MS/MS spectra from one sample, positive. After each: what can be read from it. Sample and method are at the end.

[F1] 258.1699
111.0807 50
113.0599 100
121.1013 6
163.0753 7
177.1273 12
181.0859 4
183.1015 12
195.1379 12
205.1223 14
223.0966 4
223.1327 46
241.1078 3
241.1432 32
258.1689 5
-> Composition C13H24NO4+; not identified further. Class: Lactones. tR 374 s.
Fragment ions: m/z 258.1689 precursor | m/z 241.1432 C13H21O4+ loss of NH3 | m/z 223.1327 C13H19O3+ loss of H2O + NH3 | m/z 205.1223 C13H17O2+ loss of 2 H2O + NH3 | m/z 195.1379 C12H19O2+ loss of CH5NO2 | m/z 183.1015 C10H15O3+ loss of C3H9NO | m/z 177.1273 C12H17O+ loss of CH7NO3 | m/z 163.0753 C10H11O2+ loss of C3H13NO2 | m/z 113.0599 C6H9O2+ loss of C7H15NO2 | m/z 111.0807 C7H11O+ loss of C6H13NO3

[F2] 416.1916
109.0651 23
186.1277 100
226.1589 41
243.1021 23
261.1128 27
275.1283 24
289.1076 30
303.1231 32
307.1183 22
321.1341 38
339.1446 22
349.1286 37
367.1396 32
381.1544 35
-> Composition C19H30NO9+; not identified further. tR 374 s.
Fragment ions: m/z 381.1544 C19H25O8+ loss of H2O + NH3 | m/z 367.1396 C18H23O8+ loss of CH7NO | m/z 349.1286 C18H21O7+ loss of CH9NO2 | m/z 339.1446 C17H23O7+ loss of C2H7NO2 | m/z 321.1341 C17H21O6+ loss of C2H9NO3 | m/z 307.1183 C16H19O6+ loss of C3H11NO3 | m/z 303.1231 C17H19O5+ loss of C2H11NO4 | m/z 289.1076 C16H17O5+ loss of C3H13NO4 | m/z 275.1283 C16H19O4+ loss of C3H11NO5 | m/z 226.1589 C16H20N+ loss of C3H10O9 | m/z 186.1277 C13H16N+ | m/z 109.0651 C7H9O+

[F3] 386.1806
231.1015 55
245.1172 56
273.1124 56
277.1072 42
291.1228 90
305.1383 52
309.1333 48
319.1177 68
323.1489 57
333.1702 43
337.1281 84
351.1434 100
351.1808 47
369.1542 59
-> Likely formula C18H24O8 ([M+NH4]+, ion C18H28NO8+). tR 375 s.
Fragment ions: m/z 369.1542 C18H25O8+ loss of NH3 | m/z 351.1434 C18H23O7+ loss of H2O + NH3 | m/z 337.1281 C17H21O7+ loss of CH7NO | m/z 323.1489 C17H23O6+ loss of CH5NO2 | m/z 319.1177 C17H19O6+ loss of CH9NO2 | m/z 309.1333 C16H21O6+ loss of C2H7NO2 | m/z 305.1383 C17H21O5+ loss of CH7NO3 | m/z 291.1228 C16H19O5+ loss of C2H9NO3 | m/z 277.1072 C15H17O5+ loss of C3H11NO3 | m/z 273.1124 C16H17O4+ loss of C2H11NO4 | m/z 245.1172 C15H17O3+ loss of C3H11NO5

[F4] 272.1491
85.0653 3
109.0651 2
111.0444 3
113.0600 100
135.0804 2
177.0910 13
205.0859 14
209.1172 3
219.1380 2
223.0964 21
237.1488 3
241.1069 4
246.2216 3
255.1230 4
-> Composition C13H22NO5+; not identified further. tR 375 s.
Fragment ions: m/z 223.0964 C12H15O4+ loss of CH7NO | m/z 205.0859 C12H13O3+ loss of CH9NO2 | m/z 177.0910 C11H13O2+ loss of C2H9NO3 | m/z 113.0600 C6H9O2+ loss of C7H13NO3

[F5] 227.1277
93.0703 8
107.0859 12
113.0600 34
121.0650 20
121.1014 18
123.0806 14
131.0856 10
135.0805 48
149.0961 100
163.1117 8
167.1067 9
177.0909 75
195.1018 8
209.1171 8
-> Composition C12H19O4+; not identified further. tR 375 s.
Fragment ions: m/z 209.1171 C12H17O3+ loss of H2O | m/z 195.1018 C11H15O3+ loss of CH4O | m/z 177.0909 C11H13O2+ loss of CH6O2 | m/z 167.1067 C10H15O2+ loss of C2H4O2 | m/z 163.1117 C11H15O+ loss of CH2O2 + H2O | m/z 149.0961 C10H13O+ loss of C2H6O3 | m/z 135.0805 C9H11O+ loss of C3H8O3 | m/z 131.0856 C10H11+ loss of C2H8O4 | m/z 121.0650 C8H9O+ loss of C4H10O3 | m/z 113.0600 C6H9O2+ loss of C6H10O2 | m/z 107.0859 C8H11+ loss of C4H8O4 | m/z 93.0703 C7H9+ loss of C5H10O4

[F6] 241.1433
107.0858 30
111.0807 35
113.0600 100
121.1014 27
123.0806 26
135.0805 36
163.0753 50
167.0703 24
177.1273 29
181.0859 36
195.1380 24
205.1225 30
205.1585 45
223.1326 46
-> Composition C13H21O4+; not identified further. tR 376 s.
Fragment ions: m/z 223.1326 C13H19O3+ loss of H2O | m/z 205.1225 C13H17O2+ loss of 2 H2O | m/z 195.1380 C12H19O2+ loss of CH2O2 | m/z 181.0859 C10H13O3+ loss of C3H8O | m/z 177.1273 C12H17O+ loss of CH2O2 + H2O | m/z 167.0703 C9H11O3+ loss of C4H10O | m/z 163.0753 C10H11O2+ loss of C3H10O2 | m/z 135.0805 C9H11O+ loss of C4H10O3 | m/z 113.0600 C6H9O2+ loss of C7H12O2 | m/z 111.0807 C7H11O+ loss of C6H10O3 | m/z 107.0858 C8H11+ loss of C5H10O4

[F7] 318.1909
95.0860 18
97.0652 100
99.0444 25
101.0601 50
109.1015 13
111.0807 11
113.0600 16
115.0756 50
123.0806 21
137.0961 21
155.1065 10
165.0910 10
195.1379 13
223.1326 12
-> Composition C15H28NO6+; not identified further. tR 376 s.
Fragment ions: m/z 223.1326 C13H19O3+ loss of C2H9NO3 | m/z 195.1379 C12H19O2+ loss of C3H9NO4 | m/z 165.0910 C10H13O2+ loss of C5H15NO4 | m/z 155.1065 C9H15O2+ loss of C6H13NO4 | m/z 115.0756 C6H11O2+ | m/z 113.0600 C6H9O2+ | m/z 111.0807 C7H11O+ | m/z 109.1015 C8H13+ | m/z 101.0601 C5H9O2+ | m/z 99.0444 C5H7O2+ | m/z 97.0652 C6H9O+ | m/z 95.0860 C7H11+

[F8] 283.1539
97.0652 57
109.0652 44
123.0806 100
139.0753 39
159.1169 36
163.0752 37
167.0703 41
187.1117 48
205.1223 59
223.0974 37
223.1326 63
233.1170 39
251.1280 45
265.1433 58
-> Composition C15H23O5+; not identified further. tR 376 s.
Fragment ions: m/z 265.1433 C15H21O4+ loss of H2O | m/z 251.1280 C14H19O4+ loss of CH4O | m/z 233.1170 C14H17O3+ loss of CH6O2 | m/z 223.1326 C13H19O3+ loss of C2H4O2 | m/z 223.0974 C12H15O4+ loss of C3H8O | m/z 205.1223 C13H17O2+ loss of C2H6O3 | m/z 187.1117 C13H15O+ loss of C2H8O4 | m/z 167.0703 C9H11O3+ loss of C6H12O2 | m/z 163.0752 C10H11O2+ loss of C5H12O3 | m/z 159.1169 C12H15+ loss of C3H8O5 | m/z 139.0753 C8H11O2+ loss of C7H12O3 | m/z 109.0652 C7H9O+ loss of C8H14O4 | m/z 97.0652 C6H9O+ loss of C9H14O4

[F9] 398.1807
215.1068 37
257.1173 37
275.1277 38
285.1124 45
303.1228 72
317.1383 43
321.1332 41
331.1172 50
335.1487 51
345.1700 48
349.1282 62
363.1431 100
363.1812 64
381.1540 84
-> Composition C19H28NO8+; not identified further. tR 377 s.
Fragment ions: m/z 381.1540 C19H25O8+ loss of NH3 | m/z 363.1431 C19H23O7+ loss of H2O + NH3 | m/z 349.1282 C18H21O7+ loss of CH7NO | m/z 335.1487 C18H23O6+ loss of CH5NO2 | m/z 331.1172 C18H19O6+ loss of CH9NO2 | m/z 321.1332 C17H21O6+ loss of C2H7NO2 | m/z 317.1383 C18H21O5+ loss of CH7NO3 | m/z 303.1228 C17H19O5+ loss of C2H9NO3 | m/z 285.1124 C17H17O4+ loss of C2H11NO4 | m/z 275.1277 C16H19O4+ loss of C3H9NO4 | m/z 257.1173 C16H17O3+ loss of C3H11NO5 | m/z 215.1068 C14H15O2+ loss of C5H13NO6

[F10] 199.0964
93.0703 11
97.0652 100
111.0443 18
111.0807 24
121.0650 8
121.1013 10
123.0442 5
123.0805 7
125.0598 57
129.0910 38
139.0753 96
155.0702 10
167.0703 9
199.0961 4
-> Composition C10H15O4+; not identified further. tR 378 s.
Fragment ions: m/z 199.0961 precursor | m/z 167.0703 C9H11O3+ loss of CH4O | m/z 155.0702 C8H11O3+ loss of C2H4O | m/z 139.0753 C8H11O2+ loss of C2H4O2 | m/z 129.0910 C7H13O2+ loss of C3H2O2 | m/z 125.0598 C7H9O2+ loss of C3H6O2 | m/z 123.0442 C7H7O2+ loss of C3H8O2 | m/z 121.0650 C8H9O+ loss of C2H6O3 | m/z 111.0807 C7H11O+ loss of C3H4O3 | m/z 111.0443 C6H7O2+ loss of C4H8O2 | m/z 97.0652 C6H9O+ loss of C4H6O3 | m/z 93.0703 C7H9+ loss of C3H6O4

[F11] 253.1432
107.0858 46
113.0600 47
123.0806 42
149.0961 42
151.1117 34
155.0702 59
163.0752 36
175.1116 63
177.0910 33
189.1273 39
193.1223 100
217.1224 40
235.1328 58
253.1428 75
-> Composition C14H21O4+; not identified further. tR 378 s.
Fragment ions: m/z 253.1428 precursor | m/z 235.1328 C14H19O3+ loss of H2O | m/z 217.1224 C14H17O2+ loss of 2 H2O | m/z 193.1223 C12H17O2+ loss of C2H4O2 | m/z 189.1273 C13H17O+ loss of CH2O2 + H2O | m/z 177.0910 C11H13O2+ loss of C3H8O2 | m/z 175.1116 C12H15O+ loss of C2H6O3 | m/z 163.0752 C10H11O2+ loss of C4H10O2 | m/z 155.0702 C8H11O3+ loss of C6H10O | m/z 151.1117 C10H15O+ loss of C4H6O3 | m/z 149.0961 C10H13O+ loss of C4H8O3 | m/z 113.0600 C6H9O2+ loss of C8H12O2 | m/z 107.0858 C8H11+ loss of C6H10O4

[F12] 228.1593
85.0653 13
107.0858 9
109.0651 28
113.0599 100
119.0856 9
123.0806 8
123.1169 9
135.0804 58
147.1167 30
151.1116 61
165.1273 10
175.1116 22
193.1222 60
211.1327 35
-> Composition C12H22NO3+; not identified further. tR 379 s.
Fragment ions: m/z 211.1327 C12H19O3+ loss of NH3 | m/z 193.1222 C12H17O2+ loss of H2O + NH3 | m/z 175.1116 C12H15O+ loss of 2 H2O + NH3 | m/z 165.1273 C11H17O+ loss of CH5NO2 | m/z 151.1116 C10H15O+ loss of C2H7NO2 | m/z 147.1167 C11H15+ loss of CH7NO3 | m/z 135.0804 C9H11O+ loss of C3H11NO2 | m/z 123.1169 C9H15+ loss of C3H7NO3 | m/z 119.0856 C9H11+ loss of C3H11NO3 | m/z 113.0599 C6H9O2+ loss of C6H13NO | m/z 109.0651 C7H9O+ loss of C5H13NO2 | m/z 107.0858 C8H11+ loss of C4H11NO3 | m/z 85.0653 C5H9O+ loss of C7H13NO2

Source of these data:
Source given for the study: environmental samples
Mass spectrometer: Q Exactive
Extract: solid-phase extraction, PPL cartridge
Material: seawater dissolved organic matter
Setting: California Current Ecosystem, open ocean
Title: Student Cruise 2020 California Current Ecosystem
